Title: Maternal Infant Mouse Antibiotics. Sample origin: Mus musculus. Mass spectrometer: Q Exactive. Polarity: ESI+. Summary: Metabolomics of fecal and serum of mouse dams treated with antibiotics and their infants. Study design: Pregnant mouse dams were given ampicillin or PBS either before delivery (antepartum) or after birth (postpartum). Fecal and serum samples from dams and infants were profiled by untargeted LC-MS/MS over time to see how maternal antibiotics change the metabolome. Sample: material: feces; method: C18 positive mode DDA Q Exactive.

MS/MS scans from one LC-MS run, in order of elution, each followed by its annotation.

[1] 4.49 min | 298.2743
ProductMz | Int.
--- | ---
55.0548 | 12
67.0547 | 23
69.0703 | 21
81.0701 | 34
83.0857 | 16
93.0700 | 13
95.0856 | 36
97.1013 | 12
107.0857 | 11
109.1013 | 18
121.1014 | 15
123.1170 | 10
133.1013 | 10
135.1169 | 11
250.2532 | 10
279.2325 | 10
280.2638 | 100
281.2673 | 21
Peaks explained: 280.2638 C18H34NO+, 95.0856 C7H11+. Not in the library, but it fragments like SPB 17:1;O2 offset by +12.0000 = +C. Likely C18H35NO2, observed as [M+H]+. The formula is firmer than the structure.

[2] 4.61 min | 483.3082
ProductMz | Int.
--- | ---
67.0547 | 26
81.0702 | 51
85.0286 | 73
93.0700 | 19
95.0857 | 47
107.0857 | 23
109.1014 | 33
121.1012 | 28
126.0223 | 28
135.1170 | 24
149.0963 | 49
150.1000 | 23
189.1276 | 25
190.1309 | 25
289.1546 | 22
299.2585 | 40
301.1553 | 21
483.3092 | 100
Likely formula C28H44O5 ([M+Na]+, ion C28H44NaO5+). Another ion of the same compound would help confirm this.

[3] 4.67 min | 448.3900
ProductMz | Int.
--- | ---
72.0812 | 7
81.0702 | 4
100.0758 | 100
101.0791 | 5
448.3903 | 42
Fragments: 100.0758 C5H10NO+, 81.0702 C6H9+, 72.0812 C4H10N+. Formula only (level 4): C27H49N3O2, [M+H]+.

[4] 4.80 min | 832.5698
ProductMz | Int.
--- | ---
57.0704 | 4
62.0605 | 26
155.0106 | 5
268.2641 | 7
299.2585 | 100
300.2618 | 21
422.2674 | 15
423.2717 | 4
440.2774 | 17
Unknown.

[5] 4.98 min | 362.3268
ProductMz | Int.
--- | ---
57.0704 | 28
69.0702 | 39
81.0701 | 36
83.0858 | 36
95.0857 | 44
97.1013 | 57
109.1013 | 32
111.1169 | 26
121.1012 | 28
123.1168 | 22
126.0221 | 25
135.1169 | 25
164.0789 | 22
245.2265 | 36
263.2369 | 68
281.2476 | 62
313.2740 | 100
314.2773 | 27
Peaks explained: 313.2740 C19H37O3+, 263.2369 C18H31O+. Likely formula C20H40O4 ([M+NH4]+, ion C20H44NO4+). Class: Fatty Acyls.
Ranked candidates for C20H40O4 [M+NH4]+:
0.08 9,10-dimethoxyoctadecanoic acid, CCCCCCCCC(OC)C(CCCCCCCC(=O)O)OC
0.05 10,12-dimethoxyoctadecanoic acid, CCCCCCC(CC(CCCCCCCCC(=O)O)OC)OC
0.87 none of these

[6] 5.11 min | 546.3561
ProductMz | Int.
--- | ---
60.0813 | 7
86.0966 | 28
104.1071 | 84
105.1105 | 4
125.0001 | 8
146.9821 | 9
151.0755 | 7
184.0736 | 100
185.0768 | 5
Fragment formulas: 184.0736 C5H15NO4P+, 104.1071 C5H14NO+, 86.0966 C5H12N+. The ion is C28H53NO7P+. Class: Glycerophospholipids.

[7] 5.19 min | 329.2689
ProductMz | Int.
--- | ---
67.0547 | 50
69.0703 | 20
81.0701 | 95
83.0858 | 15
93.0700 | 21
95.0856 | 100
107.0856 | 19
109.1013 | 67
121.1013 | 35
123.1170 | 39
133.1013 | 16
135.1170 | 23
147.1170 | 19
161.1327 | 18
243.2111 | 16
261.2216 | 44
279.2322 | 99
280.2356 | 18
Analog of 8-hydroxy-8-(3-octyloxiran-2-yl)octanoic acid (CCCCCCCCC1OC1C(O)CCCCCCC(=O)O); mass difference +14.0157, +CH2. So [M+H]+ of C19H36O4. Likely change: one more CH2 (methylated form or homolog). The formula is firmer than the structure.

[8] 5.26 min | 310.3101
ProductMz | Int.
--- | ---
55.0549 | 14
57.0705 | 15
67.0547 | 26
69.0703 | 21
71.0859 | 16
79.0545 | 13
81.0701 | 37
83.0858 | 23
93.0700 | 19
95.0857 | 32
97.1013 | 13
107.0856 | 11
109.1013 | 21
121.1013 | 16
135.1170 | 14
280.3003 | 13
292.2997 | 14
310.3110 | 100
Fragment formulas: 95.0857 C7H11+, 83.0858 C6H11+, 81.0701 C6H9+, 67.0547 C5H7+. The ion is C20H40NO+.

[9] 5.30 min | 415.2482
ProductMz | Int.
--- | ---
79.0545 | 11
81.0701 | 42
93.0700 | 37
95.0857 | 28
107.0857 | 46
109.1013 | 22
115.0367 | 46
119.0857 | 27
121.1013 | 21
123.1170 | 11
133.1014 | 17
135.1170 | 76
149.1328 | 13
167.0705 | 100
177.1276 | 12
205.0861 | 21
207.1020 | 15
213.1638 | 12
Fragment formulas: 167.0705 C9H11O3+, 135.1170 C10H15+, 107.0857 C8H11+, 81.0701 C6H9+. The ion is C25H35O5+. Class: Prenol lipids.

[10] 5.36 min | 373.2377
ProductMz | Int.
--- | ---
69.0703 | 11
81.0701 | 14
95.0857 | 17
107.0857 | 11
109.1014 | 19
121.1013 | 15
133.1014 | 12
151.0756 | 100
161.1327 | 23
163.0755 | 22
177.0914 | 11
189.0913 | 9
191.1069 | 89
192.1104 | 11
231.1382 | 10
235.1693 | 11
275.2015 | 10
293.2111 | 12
Peaks explained: 191.1069 C12H15O2+, 163.0755 C10H11O2+, 161.1327 C12H17+, 151.0756 C9H11O2+. The ion is C23H33O4+.

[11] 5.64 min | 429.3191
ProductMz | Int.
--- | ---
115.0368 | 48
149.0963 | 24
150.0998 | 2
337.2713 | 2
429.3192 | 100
Fragment formulas: 337.2713 C19H38NaO3+, 149.0963 C10H13O+, 115.0368 C3H8NaO3+. Likely formula C22H46O6 ([M+Na]+, ion C22H46NaO6+).

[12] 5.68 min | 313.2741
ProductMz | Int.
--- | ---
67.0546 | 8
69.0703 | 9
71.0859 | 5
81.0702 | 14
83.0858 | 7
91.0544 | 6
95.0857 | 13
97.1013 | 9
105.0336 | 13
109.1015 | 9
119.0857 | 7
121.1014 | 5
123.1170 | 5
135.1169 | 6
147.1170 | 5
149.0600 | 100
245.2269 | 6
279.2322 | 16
Fragments: 279.2322 C18H31O2+, 95.0857 C7H11+, 81.0702 C6H9+. Level 3: related to FA 18:1;O2, with +CH2 -O (-1.9793 Da). Likely C19H36O3, observed as [M+H]+. The formula is firmer than the structure.

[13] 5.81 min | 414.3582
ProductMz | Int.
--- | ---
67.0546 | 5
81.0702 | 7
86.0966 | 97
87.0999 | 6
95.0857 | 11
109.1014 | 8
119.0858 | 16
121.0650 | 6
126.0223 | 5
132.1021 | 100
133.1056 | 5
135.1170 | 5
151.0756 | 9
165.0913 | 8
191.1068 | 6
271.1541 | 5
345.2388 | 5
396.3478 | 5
The ion is C24H48NO4+. Class: Carboxylic acids and derivatives.

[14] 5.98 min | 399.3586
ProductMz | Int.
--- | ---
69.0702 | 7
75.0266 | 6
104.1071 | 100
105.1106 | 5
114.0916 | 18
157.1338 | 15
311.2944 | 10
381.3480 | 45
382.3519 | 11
Likely formula C23H46N2O3 ([M+H]+, ion C23H47N2O3+). Class: Carboxylic acids and derivatives.

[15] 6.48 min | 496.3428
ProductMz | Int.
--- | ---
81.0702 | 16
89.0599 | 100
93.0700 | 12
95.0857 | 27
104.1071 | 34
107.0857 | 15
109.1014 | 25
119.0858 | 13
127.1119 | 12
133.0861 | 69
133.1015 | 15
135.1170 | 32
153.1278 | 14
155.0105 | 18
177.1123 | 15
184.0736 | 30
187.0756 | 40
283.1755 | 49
Assigned ions: 187.0756 C12H11O2+, 135.1170 C10H15+. The ion is C31H46NO4+. Class: Prenol lipids.

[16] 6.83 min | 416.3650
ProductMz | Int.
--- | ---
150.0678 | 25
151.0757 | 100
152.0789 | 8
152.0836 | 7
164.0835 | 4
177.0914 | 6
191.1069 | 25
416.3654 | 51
Unknown.

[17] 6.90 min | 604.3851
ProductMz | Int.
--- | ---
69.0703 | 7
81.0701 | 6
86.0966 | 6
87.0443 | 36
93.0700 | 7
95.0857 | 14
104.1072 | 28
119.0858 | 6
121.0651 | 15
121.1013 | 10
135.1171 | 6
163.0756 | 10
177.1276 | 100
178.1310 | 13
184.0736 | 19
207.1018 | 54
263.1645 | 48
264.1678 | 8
Assigned ions: 263.1645 C16H23O3+, 207.1018 C12H15O3+, 177.1276 C12H17O+, 121.0651 C8H9O+, 95.0857 C7H11+, 87.0443 C4H7O2+. The ion is C34H54NO8+. Class: Benzene and substituted derivatives.

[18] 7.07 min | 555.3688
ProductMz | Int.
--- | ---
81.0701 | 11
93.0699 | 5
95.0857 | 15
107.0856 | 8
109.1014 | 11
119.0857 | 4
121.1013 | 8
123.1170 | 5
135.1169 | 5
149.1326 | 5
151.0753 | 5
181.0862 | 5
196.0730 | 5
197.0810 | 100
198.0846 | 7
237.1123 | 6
The ion is C34H51O6+.

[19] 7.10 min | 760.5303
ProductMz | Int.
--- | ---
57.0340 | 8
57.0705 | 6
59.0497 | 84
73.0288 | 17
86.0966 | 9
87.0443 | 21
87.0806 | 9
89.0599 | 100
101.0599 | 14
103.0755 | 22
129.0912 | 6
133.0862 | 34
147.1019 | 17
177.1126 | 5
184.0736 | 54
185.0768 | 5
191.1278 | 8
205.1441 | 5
Fragments: 184.0736 C5H15NO4P+, 147.1019 C7H15O3+, 103.0755 C5H11O2+, 87.0443 C4H7O2+, 73.0288 C3H5O2+, 59.0497 C3H7O+. Lipid: PC O-36:8 (C44H74NO7P, [M+H]+).

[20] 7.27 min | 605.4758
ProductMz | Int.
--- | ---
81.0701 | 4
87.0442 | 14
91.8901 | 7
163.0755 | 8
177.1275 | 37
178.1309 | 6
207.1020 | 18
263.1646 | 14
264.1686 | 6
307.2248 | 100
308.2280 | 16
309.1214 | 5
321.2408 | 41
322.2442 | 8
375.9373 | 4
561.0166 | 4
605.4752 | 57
No annotation.

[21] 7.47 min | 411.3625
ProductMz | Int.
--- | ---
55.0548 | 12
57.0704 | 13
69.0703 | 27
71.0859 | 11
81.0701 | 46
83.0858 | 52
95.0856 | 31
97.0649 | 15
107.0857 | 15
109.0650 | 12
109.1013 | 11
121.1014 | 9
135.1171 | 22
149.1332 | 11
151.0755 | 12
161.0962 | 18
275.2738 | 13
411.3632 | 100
Assigned ions: 95.0856 C7H11+, 83.0858 C6H11+, 81.0701 C6H9+. The ion is C29H47O+. Class: Steroids and steroid derivatives.
